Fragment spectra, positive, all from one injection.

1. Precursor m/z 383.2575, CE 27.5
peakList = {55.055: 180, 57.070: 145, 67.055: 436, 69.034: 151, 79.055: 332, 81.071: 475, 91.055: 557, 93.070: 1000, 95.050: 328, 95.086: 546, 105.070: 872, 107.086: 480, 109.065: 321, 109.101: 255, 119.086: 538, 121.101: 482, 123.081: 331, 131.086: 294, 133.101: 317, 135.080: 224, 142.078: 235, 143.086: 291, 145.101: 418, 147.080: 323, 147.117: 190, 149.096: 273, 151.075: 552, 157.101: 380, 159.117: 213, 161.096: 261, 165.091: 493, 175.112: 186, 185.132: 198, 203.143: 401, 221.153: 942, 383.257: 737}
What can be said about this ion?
Ion C25H35O3+, likely [M+H]+ of C25H34O3; structure open. Class: Prenol lipids. Confidence 0.74.
Assigned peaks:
- 383.257 precursor
- 221.153 C14H21O2+
- 203.143 C14H19O+
- 185.132 C14H17+
- 175.112 C12H15O+
- 165.091 C10H13O2+
- 161.096 C11H13O+
- 159.117 C12H15+
- 157.101 C12H13+
- 151.075 C9H11O2+
- 149.096 C10H13O+
- 147.117 C11H15+
- 147.080 C10H11O+
- 145.101 C11H13+
- 143.086 C11H11+
- 142.078 C11H10+•
- 135.080 C9H11O+
- 133.101 C10H13+
- 131.086 C10H11+
- 123.081 C8H11O+
- 121.101 C9H13+
- 119.086 C9H11+
- 109.101 C8H13+
- 109.065 C7H9O+
- 107.086 C8H11+
- 105.070 C8H9+
- 95.086 C7H11+
- 95.050 C6H7O+
- 93.070 C7H9+
- 91.055 C7H7+
- 81.071 C6H9+
- 79.055 C6H7+
- 69.034 C4H5O+
- 67.055 C5H7+
- 57.070 C4H9+
- 55.055 C4H7+
Structure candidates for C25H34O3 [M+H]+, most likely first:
- 25% 5,6-epoxy-3-hydroxy-5,6-dihydro-12'-apo-beta-caroten-12'-al, CC(C=O)=CC=CC=C(C)C=CC=C(C)C=CC12OC1(C)CC(O)CC2(C)C
- 4% CC(C=O)=CC=CC=C(C)C=CC=C(C)C=C=C1C(C)(C)CC(O)CC1(C)O
- 3% CC(C=CC=C(C)C=CC1=C(C)C(=O)C(O)CC1(C)C)=CC=CC=C(C)CO (in silico)
- 68% something else

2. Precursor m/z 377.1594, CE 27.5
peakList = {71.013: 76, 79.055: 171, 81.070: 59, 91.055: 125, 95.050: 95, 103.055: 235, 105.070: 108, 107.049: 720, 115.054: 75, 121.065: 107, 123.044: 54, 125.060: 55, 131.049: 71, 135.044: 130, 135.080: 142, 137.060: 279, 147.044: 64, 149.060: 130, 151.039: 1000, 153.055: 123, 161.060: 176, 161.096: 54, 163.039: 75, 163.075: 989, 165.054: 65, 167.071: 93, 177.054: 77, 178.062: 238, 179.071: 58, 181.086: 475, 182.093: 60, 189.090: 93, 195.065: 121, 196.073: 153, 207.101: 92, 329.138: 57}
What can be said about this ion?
Ion formula C20H25O7+; adduct and structure open. Confidence 1.00.
Assigned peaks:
- 329.138 C19H21O5+ (CH4O2 lost)
- 207.101 C12H15O3+
- 196.073 C10H12O4+•
- 195.065 C10H11O4+
- 189.090 C12H13O2+
- 181.086 C10H13O3+
- 179.071 C10H11O3+
- 178.062 C10H10O3+•
- 177.054 C10H9O3+
- 167.071 C9H11O3+
- 165.054 C9H9O3+
- 163.075 C10H11O2+
- 163.039 C9H7O3+
- 161.096 C11H13O+
- 161.060 C10H9O2+
- 153.055 C8H9O3+
- 151.039 C8H7O3+
- 149.060 C9H9O2+
- 147.044 C9H7O2+
- 137.060 C8H9O2+
- 135.080 C9H11O+
- 135.044 C8H7O2+
- 131.049 C9H7O+
- 125.060 C7H9O2+
- 123.044 C7H7O2+
- 121.065 C8H9O+
- 115.054 C9H7+
- 107.049 C7H7O+
- 105.070 C8H9+
- 103.055 C8H7+
- 95.050 C6H7O+
- 91.055 C7H7+
- 81.070 C6H9+
- 79.055 C6H7+
- 71.013 C3H3O2+

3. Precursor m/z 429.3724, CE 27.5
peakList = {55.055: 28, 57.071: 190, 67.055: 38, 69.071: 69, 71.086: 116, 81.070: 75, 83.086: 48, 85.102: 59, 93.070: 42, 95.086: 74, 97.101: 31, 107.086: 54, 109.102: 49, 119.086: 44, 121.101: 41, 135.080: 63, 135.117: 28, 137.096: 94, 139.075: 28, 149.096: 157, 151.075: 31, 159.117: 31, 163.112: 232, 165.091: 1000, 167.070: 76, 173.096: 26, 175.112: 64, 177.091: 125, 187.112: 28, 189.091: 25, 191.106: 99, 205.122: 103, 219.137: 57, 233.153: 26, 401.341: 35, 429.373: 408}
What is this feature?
Ion formula C29H49O2+; adduct and structure open. Class: Prenol lipids. Confidence 0.99.
Assigned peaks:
- 429.373 precursor
- 219.137 C14H19O2+
- 205.122 C13H17O2+
- 191.106 C12H15O2+
- 177.091 C11H13O2+
- 175.112 C12H15O+
- 165.091 C10H13O2+
- 163.112 C11H15O+
- 149.096 C10H13O+
- 137.096 C9H13O+
- 135.080 C9H11O+
- 121.101 C9H13+
- 119.086 C9H11+
- 109.102 C8H13+
- 107.086 C8H11+
- 95.086 C7H11+
- 93.070 C7H9+
- 85.102 C6H13+
- 83.086 C6H11+
- 81.070 C6H9+
- 71.086 C5H11+
- 69.071 C5H9+
- 57.071 C4H9+

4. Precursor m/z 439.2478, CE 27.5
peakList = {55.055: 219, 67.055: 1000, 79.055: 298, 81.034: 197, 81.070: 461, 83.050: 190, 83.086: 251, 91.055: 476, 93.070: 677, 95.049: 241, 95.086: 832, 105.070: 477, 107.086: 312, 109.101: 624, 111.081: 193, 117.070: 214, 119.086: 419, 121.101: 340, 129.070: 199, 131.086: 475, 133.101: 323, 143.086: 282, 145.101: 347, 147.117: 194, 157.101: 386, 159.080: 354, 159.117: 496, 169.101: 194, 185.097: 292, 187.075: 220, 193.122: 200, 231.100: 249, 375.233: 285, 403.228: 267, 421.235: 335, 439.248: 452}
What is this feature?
Ion formula C27H35O5+; adduct and structure open. Confidence 1.00.
Assigned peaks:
- 439.248 precursor
- 375.233 C26H31O2+ (CH2O2 + H2O lost)
- 193.122 C12H17O2+
- 187.075 C12H11O2+
- 185.097 C13H13O+
- 169.101 C13H13+
- 159.117 C12H15+
- 159.080 C11H11O+
- 157.101 C12H13+
- 147.117 C11H15+
- 145.101 C11H13+
- 143.086 C11H11+
- 133.101 C10H13+
- 131.086 C10H11+
- 129.070 C10H9+
- 121.101 C9H13+
- 119.086 C9H11+
- 117.070 C9H9+
- 111.081 C7H11O+
- 109.101 C8H13+
- 107.086 C8H11+
- 105.070 C8H9+
- 95.086 C7H11+
- 95.049 C6H7O+
- 93.070 C7H9+
- 91.055 C7H7+
- 83.086 C6H11+
- 83.050 C5H7O+
- 81.070 C6H9+
- 81.034 C5H5O+
- 79.055 C6H7+
- 67.055 C5H7+
- 55.055 C4H7+

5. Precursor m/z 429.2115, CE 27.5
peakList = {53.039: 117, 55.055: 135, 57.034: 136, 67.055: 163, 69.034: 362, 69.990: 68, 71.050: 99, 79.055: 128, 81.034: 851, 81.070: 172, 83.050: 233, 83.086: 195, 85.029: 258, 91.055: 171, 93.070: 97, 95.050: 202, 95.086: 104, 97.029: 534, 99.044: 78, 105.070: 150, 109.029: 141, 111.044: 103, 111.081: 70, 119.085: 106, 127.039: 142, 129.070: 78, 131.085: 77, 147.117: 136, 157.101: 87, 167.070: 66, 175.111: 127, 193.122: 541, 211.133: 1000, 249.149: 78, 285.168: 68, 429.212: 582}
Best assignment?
Ion formula C21H33O9+; adduct and structure open. Confidence 0.99.
Assigned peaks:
- 429.212 precursor
- 249.149 C15H21O3+
- 211.133 C12H19O3+
- 193.122 C12H17O2+
- 175.111 C12H15O+
- 167.070 C9H11O3+
- 157.101 C12H13+
- 147.117 C11H15+
- 131.085 C10H11+
- 129.070 C10H9+
- 127.039 C6H7O3+
- 119.085 C9H11+
- 111.081 C7H11O+
- 111.044 C6H7O2+
- 109.029 C6H5O2+
- 105.070 C8H9+
- 99.044 C5H7O2+
- 97.029 C5H5O2+
- 95.086 C7H11+
- 95.050 C6H7O+
- 93.070 C7H9+
- 91.055 C7H7+
- 85.029 C4H5O2+
- 83.086 C6H11+
- 83.050 C5H7O+
- 81.070 C6H9+
- 81.034 C5H5O+
- 79.055 C6H7+
- 71.050 C4H7O+
- 69.034 C4H5O+
- 67.055 C5H7+
- 57.034 C3H5O+
- 55.055 C4H7+
- 53.039 C4H5+

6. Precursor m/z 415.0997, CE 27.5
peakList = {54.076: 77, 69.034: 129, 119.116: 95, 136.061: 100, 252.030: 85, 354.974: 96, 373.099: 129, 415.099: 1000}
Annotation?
No confident match or formula.

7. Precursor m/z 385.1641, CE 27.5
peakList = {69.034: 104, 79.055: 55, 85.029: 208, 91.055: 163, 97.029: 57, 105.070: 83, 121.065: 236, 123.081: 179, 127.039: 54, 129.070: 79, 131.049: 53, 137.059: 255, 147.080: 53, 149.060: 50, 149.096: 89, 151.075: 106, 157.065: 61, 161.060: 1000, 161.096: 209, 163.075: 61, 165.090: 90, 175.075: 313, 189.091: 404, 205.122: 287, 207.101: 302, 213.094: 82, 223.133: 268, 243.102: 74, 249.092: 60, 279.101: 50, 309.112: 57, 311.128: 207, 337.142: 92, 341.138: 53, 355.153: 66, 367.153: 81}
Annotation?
Ion formula C22H25O6+; adduct and structure open. Confidence 0.99.
Assigned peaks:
- 367.153 C22H23O5+ (H2O lost)
- 355.153 C21H23O5+ (CH2O lost)
- 341.138 C20H21O5+ (C2H4O lost)
- 337.142 C21H21O4+ (CH4O2 lost)
- 311.128 C19H19O4+ (C3H6O2 lost)
- 309.112 C19H17O4+ (C3H8O2 lost)
- 279.101 C18H15O3+
- 249.092 C17H13O2+
- 243.102 C15H15O3+
- 223.133 C13H19O3+
- 207.101 C12H15O3+
- 205.122 C13H17O2+
- 189.091 C12H13O2+
- 175.075 C11H11O2+
- 165.090 C10H13O2+
- 163.075 C10H11O2+
- 161.096 C11H13O+
- 161.060 C10H9O2+
- 157.065 C11H9O+
- 151.075 C9H11O2+
- 149.096 C10H13O+
- 149.060 C9H9O2+
- 147.080 C10H11O+
- 137.059 C8H9O2+
- 131.049 C9H7O+
- 129.070 C10H9+
- 127.039 C6H7O3+
- 123.081 C8H11O+
- 121.065 C8H9O+
- 105.070 C8H9+
- 97.029 C5H5O2+
- 91.055 C7H7+
- 85.029 C4H5O2+
- 79.055 C6H7+
- 69.034 C4H5O+

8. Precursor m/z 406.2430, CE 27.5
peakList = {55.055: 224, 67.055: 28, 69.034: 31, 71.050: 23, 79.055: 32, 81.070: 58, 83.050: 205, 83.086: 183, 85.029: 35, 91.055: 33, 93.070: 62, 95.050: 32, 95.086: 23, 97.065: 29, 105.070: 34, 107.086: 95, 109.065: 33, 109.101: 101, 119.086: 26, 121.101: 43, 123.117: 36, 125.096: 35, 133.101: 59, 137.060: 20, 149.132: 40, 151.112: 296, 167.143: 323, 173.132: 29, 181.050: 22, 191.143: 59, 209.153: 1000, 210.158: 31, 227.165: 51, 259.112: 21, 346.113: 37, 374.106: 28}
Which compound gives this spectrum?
Ion C19H36NO8+, likely [M+NH4]+ of C19H32O8; structure open. Confidence 0.98.
Assigned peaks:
- 227.165 C13H23O3+
- 209.153 C13H21O2+
- 191.143 C13H19O+
- 167.143 C11H19O+
- 151.112 C10H15O+
- 149.132 C11H17+
- 133.101 C10H13+
- 121.101 C9H13+
- 109.101 C8H13+
- 107.086 C8H11+
- 93.070 C7H9+
- 83.086 C6H11+
- 83.050 C5H7O+
- 81.070 C6H9+
- 55.055 C4H7+

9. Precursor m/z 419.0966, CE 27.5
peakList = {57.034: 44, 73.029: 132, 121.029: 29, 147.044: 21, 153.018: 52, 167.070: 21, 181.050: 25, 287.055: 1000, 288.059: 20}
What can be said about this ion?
Kaempferol-3-O-arabinoside, C20H18O10, [M+H]+, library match (level 2). SMILES O=c1c(OC2OCC(O)C(O)C2O)c(-c2ccc(O)cc2)oc2cc(O)cc(O)c12 Regioisomers cannot be ruled out by MS2. (Phenylpropanoids and polyketides > Flavonoids).
Assigned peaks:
- 287.055 C15H11O6+
- 153.018 C7H5O4+
- 121.029 C7H5O2+
- 73.029 C3H5O2+

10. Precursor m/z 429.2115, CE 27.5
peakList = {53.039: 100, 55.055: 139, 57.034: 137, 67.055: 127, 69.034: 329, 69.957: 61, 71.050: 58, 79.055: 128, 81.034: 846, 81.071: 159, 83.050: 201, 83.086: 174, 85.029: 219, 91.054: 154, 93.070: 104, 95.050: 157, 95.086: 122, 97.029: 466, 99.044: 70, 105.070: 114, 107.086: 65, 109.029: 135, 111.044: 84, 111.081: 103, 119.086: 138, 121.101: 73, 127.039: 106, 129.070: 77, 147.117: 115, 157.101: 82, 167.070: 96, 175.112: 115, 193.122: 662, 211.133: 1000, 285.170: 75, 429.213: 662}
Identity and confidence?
Ion formula C21H33O9+; adduct and structure open. Confidence 0.99.
Assigned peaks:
- 429.213 precursor
- 285.170 C15H25O5+
- 211.133 C12H19O3+
- 193.122 C12H17O2+
- 175.112 C12H15O+
- 167.070 C9H11O3+
- 157.101 C12H13+
- 147.117 C11H15+
- 129.070 C10H9+
- 127.039 C6H7O3+
- 121.101 C9H13+
- 119.086 C9H11+
- 111.081 C7H11O+
- 111.044 C6H7O2+
- 109.029 C6H5O2+
- 107.086 C8H11+
- 105.070 C8H9+
- 99.044 C5H7O2+
- 97.029 C5H5O2+
- 95.086 C7H11+
- 95.050 C6H7O+
- 93.070 C7H9+
- 91.054 C7H7+
- 85.029 C4H5O2+
- 83.086 C6H11+
- 83.050 C5H7O+
- 81.071 C6H9+
- 81.034 C5H5O+
- 79.055 C6H7+
- 71.050 C4H7O+
- 69.034 C4H5O+
- 67.055 C5H7+
- 57.034 C3H5O+
- 55.055 C4H7+
- 53.039 C4H5+

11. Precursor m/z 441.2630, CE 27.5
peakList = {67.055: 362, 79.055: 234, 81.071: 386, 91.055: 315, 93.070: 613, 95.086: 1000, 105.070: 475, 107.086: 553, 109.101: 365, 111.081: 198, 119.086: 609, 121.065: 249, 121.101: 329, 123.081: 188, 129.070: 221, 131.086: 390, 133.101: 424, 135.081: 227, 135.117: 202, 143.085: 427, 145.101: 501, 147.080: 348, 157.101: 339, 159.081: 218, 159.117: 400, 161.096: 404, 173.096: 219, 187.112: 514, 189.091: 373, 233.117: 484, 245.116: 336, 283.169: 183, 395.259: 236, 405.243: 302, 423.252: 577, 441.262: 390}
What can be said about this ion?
Ion formula C27H37O5+; adduct and structure open. Confidence 0.99.
Assigned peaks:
- 441.262 precursor
- 423.252 C27H35O4+ (H2O lost)
- 405.243 C27H33O3+ (2 H2O lost)
- 395.259 C26H35O3+ (CH2O2 lost)
- 283.169 C19H23O2+
- 233.117 C14H17O3+
- 189.091 C12H13O2+
- 187.112 C13H15O+
- 173.096 C12H13O+
- 161.096 C11H13O+
- 159.117 C12H15+
- 159.081 C11H11O+
- 157.101 C12H13+
- 147.080 C10H11O+
- 145.101 C11H13+
- 143.085 C11H11+
- 135.117 C10H15+
- 135.081 C9H11O+
- 133.101 C10H13+
- 131.086 C10H11+
- 129.070 C10H9+
- 123.081 C8H11O+
- 121.101 C9H13+
- 121.065 C8H9O+
- 119.086 C9H11+
- 111.081 C7H11O+
- 109.101 C8H13+
- 107.086 C8H11+
- 105.070 C8H9+
- 95.086 C7H11+
- 93.070 C7H9+
- 91.055 C7H7+
- 81.071 C6H9+
- 79.055 C6H7+
- 67.055 C5H7+

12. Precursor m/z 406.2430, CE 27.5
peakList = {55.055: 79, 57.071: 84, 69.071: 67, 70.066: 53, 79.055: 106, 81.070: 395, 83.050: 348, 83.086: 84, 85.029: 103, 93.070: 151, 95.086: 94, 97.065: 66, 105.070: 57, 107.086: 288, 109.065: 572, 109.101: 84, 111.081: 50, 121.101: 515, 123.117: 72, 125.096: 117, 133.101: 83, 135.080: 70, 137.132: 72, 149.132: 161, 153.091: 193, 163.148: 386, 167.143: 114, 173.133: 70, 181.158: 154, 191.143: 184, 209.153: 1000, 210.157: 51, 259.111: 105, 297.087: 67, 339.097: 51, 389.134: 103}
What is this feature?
Ion C19H36NO8+, likely [M+NH4]+ of C19H32O8; structure open. Confidence 1.00.
Assigned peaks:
- 209.153 C13H21O2+
- 191.143 C13H19O+
- 181.158 C12H21O+
- 173.133 C13H17+
- 167.143 C11H19O+
- 163.148 C12H19+
- 153.091 C9H13O2+
- 149.132 C11H17+
- 137.132 C10H17+
- 135.080 C9H11O+
- 133.101 C10H13+
- 125.096 C8H13O+
- 123.117 C9H15+
- 121.101 C9H13+
- 111.081 C7H11O+
- 109.101 C8H13+
- 109.065 C7H9O+
- 107.086 C8H11+
- 105.070 C8H9+
- 97.065 C6H9O+
- 95.086 C7H11+
- 93.070 C7H9+
- 85.029 C4H5O2+
- 83.086 C6H11+
- 83.050 C5H7O+
- 81.070 C6H9+
- 79.055 C6H7+
- 69.071 C5H9+
- 57.071 C4H9+
- 55.055 C4H7+

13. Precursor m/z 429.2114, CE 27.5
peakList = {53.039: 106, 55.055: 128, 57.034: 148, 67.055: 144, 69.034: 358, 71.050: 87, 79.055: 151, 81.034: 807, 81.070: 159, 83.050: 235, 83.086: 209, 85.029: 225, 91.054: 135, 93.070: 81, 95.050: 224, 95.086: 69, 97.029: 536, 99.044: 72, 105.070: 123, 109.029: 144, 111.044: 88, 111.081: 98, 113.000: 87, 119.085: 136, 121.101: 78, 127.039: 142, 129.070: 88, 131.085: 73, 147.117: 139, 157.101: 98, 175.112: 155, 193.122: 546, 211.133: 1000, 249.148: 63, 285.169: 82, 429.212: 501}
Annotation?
Ion formula C21H33O9+; adduct and structure open. Confidence 0.99.
Assigned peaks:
- 429.212 precursor
- 249.148 C15H21O3+
- 211.133 C12H19O3+
- 193.122 C12H17O2+
- 175.112 C12H15O+
- 157.101 C12H13+
- 147.117 C11H15+
- 131.085 C10H11+
- 129.070 C10H9+
- 127.039 C6H7O3+
- 121.101 C9H13+
- 119.085 C9H11+
- 111.081 C7H11O+
- 111.044 C6H7O2+
- 109.029 C6H5O2+
- 105.070 C8H9+
- 99.044 C5H7O2+
- 97.029 C5H5O2+
- 95.086 C7H11+
- 95.050 C6H7O+
- 93.070 C7H9+
- 91.054 C7H7+
- 85.029 C4H5O2+
- 83.086 C6H11+
- 83.050 C5H7O+
- 81.070 C6H9+
- 81.034 C5H5O+
- 79.055 C6H7+
- 71.050 C4H7O+
- 69.034 C4H5O+
- 67.055 C5H7+
- 57.034 C3H5O+
- 55.055 C4H7+
- 53.039 C4H5+

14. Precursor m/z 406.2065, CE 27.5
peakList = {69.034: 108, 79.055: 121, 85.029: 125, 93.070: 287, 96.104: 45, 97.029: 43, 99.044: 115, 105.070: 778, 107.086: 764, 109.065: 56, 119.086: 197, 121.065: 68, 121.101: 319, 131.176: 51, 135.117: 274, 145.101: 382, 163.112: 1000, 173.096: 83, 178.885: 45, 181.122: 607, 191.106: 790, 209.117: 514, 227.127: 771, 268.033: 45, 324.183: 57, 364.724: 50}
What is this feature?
Ion C18H32NO9+, likely [M+NH4]+ of C18H28O9; structure open. Confidence 0.97.
Assigned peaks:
- 227.127 C12H19O4+
- 209.117 C12H17O3+
- 191.106 C12H15O2+
- 181.122 C11H17O2+
- 173.096 C12H13O+
- 163.112 C11H15O+
- 145.101 C11H13+
- 135.117 C10H15+
- 121.101 C9H13+
- 121.065 C8H9O+
- 119.086 C9H11+
- 109.065 C7H9O+
- 107.086 C8H11+
- 105.070 C8H9+
- 99.044 C5H7O2+
- 97.029 C5H5O2+
- 93.070 C7H9+
- 85.029 C4H5O2+
- 79.055 C6H7+
- 69.034 C4H5O+
Structure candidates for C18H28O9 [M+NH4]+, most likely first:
- 6% 12:4+3O fatty acyl hexoside, O=C(O)CC1CCC(=O)C1CC=CCCOC1OC(CO)C(O)C(O)C1O
- 5% CC=CC(CC1C(=O)CCC1CC(=O)O)OC1OC(CO)C(O)C(O)C1O
- 89% something else

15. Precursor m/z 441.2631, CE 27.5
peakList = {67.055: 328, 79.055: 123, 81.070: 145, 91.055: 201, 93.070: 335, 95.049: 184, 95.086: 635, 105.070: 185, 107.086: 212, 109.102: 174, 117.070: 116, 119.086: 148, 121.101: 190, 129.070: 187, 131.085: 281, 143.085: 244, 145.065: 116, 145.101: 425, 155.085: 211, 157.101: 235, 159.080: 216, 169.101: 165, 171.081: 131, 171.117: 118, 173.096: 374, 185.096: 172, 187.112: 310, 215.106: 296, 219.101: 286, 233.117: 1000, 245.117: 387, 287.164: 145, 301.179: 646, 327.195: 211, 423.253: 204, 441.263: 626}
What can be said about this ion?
Ion formula C27H37O5+; adduct and structure open. Confidence 1.00.
Assigned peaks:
- 441.263 precursor
- 423.253 C27H35O4+ (H2O lost)
- 327.195 C21H27O3+
- 301.179 C19H25O3+
- 287.164 C18H23O3+
- 245.117 C15H17O3+
- 233.117 C14H17O3+
- 219.101 C13H15O3+
- 215.106 C14H15O2+
- 187.112 C13H15O+
- 185.096 C13H13O+
- 173.096 C12H13O+
- 171.117 C13H15+
- 171.081 C12H11O+
- 169.101 C13H13+
- 159.080 C11H11O+
- 157.101 C12H13+
- 155.085 C12H11+
- 145.101 C11H13+
- 145.065 C10H9O+
- 143.085 C11H11+
- 131.085 C10H11+
- 129.070 C10H9+
- 121.101 C9H13+
- 119.086 C9H11+
- 117.070 C9H9+
- 109.102 C8H13+
- 107.086 C8H11+
- 105.070 C8H9+
- 95.086 C7H11+
- 95.049 C6H7O+
- 93.070 C7H9+
- 91.055 C7H7+
- 81.070 C6H9+
- 79.055 C6H7+
- 67.055 C5H7+

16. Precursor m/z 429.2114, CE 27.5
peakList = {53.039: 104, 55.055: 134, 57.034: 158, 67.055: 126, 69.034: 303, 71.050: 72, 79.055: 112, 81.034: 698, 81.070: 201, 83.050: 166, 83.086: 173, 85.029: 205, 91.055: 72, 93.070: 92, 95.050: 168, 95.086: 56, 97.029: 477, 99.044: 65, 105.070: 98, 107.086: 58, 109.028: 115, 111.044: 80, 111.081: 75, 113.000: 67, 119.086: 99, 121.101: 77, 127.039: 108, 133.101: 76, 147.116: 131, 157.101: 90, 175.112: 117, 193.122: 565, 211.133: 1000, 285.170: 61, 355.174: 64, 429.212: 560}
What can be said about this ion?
Ion formula C21H33O9+; adduct and structure open. Confidence 0.99.
Assigned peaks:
- 429.212 precursor
- 285.170 C15H25O5+
- 211.133 C12H19O3+
- 193.122 C12H17O2+
- 175.112 C12H15O+
- 157.101 C12H13+
- 147.116 C11H15+
- 133.101 C10H13+
- 127.039 C6H7O3+
- 121.101 C9H13+
- 119.086 C9H11+
- 111.081 C7H11O+
- 111.044 C6H7O2+
- 109.028 C6H5O2+
- 107.086 C8H11+
- 105.070 C8H9+
- 99.044 C5H7O2+
- 97.029 C5H5O2+
- 95.086 C7H11+
- 95.050 C6H7O+
- 93.070 C7H9+
- 91.055 C7H7+
- 85.029 C4H5O2+
- 83.086 C6H11+
- 83.050 C5H7O+
- 81.070 C6H9+
- 81.034 C5H5O+
- 79.055 C6H7+
- 71.050 C4H7O+
- 69.034 C4H5O+
- 67.055 C5H7+
- 57.034 C3H5O+
- 55.055 C4H7+
- 53.039 C4H5+

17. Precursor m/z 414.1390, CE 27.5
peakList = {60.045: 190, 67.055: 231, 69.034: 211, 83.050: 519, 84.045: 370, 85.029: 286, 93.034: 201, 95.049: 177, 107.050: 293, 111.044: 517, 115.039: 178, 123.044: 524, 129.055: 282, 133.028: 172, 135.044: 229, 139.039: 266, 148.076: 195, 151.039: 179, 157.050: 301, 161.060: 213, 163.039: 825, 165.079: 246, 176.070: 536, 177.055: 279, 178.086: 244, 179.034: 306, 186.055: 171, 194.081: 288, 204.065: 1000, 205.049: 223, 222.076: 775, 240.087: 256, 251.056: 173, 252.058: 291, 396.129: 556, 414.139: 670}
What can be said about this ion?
Ion formula C18H24NO10+; adduct and structure open. Class: Organooxygen compounds. Confidence 0.97.
Assigned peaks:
- 414.139 precursor
- 396.129 C18H22NO9+ (H2O lost)
- 251.056 C12H11O6+
- 240.087 C11H14NO5+
- 222.076 C11H12NO4+
- 205.049 C11H9O4+
- 204.065 C11H10NO3+
- 194.081 C10H12NO3+
- 186.055 C11H8NO2+
- 179.034 C9H7O4+
- 178.086 C10H12NO2+
- 177.055 C10H9O3+
- 176.070 C10H10NO2+
- 165.079 C9H11NO2+•
- 163.039 C9H7O3+
- 161.060 C10H9O2+
- 157.050 C7H9O4+
- 151.039 C8H7O3+
- 148.076 C9H10NO+
- 139.039 C7H7O3+
- 135.044 C8H7O2+
- 133.028 C8H5O2+
- 129.055 C6H9O3+
- 123.044 C7H7O2+
- 115.039 C5H7O3+
- 111.044 C6H7O2+
- 107.050 C7H7O+
- 95.049 C6H7O+
- 93.034 C6H5O+
- 85.029 C4H5O2+
- 84.045 C4H6NO+
- 83.050 C5H7O+
- 69.034 C4H5O+
- 67.055 C5H7+
- 60.045 C2H6NO+

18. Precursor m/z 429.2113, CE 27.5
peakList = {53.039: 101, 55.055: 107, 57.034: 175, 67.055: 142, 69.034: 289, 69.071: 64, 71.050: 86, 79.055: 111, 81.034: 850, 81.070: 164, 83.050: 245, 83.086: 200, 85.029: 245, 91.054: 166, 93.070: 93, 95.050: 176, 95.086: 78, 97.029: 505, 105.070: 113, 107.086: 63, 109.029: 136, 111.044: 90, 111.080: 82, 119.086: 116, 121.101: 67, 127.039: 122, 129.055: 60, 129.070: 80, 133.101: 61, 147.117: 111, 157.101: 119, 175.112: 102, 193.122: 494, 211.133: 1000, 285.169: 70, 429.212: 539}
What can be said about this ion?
Ion formula C21H33O9+; adduct and structure open. Confidence 0.99.
Assigned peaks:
- 429.212 precursor
- 285.169 C15H25O5+
- 211.133 C12H19O3+
- 193.122 C12H17O2+
- 175.112 C12H15O+
- 157.101 C12H13+
- 147.117 C11H15+
- 133.101 C10H13+
- 129.070 C10H9+
- 129.055 C6H9O3+
- 127.039 C6H7O3+
- 121.101 C9H13+
- 119.086 C9H11+
- 111.080 C7H11O+
- 111.044 C6H7O2+
- 109.029 C6H5O2+
- 107.086 C8H11+
- 105.070 C8H9+
- 97.029 C5H5O2+
- 95.086 C7H11+
- 95.050 C6H7O+
- 93.070 C7H9+
- 91.054 C7H7+
- 85.029 C4H5O2+
- 83.086 C6H11+
- 83.050 C5H7O+
- 81.070 C6H9+
- 81.034 C5H5O+
- 79.055 C6H7+
- 71.050 C4H7O+
- 69.071 C5H9+
- 69.034 C4H5O+
- 67.055 C5H7+
- 57.034 C3H5O+
- 55.055 C4H7+
- 53.039 C4H5+

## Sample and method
Species named by the depositors: Kadsura longipedunculata
Mass spectrometer: Q Exactive
Data set: Reference metabolome of Kadsura longipedunculata, several tissues, redundant spectra removed
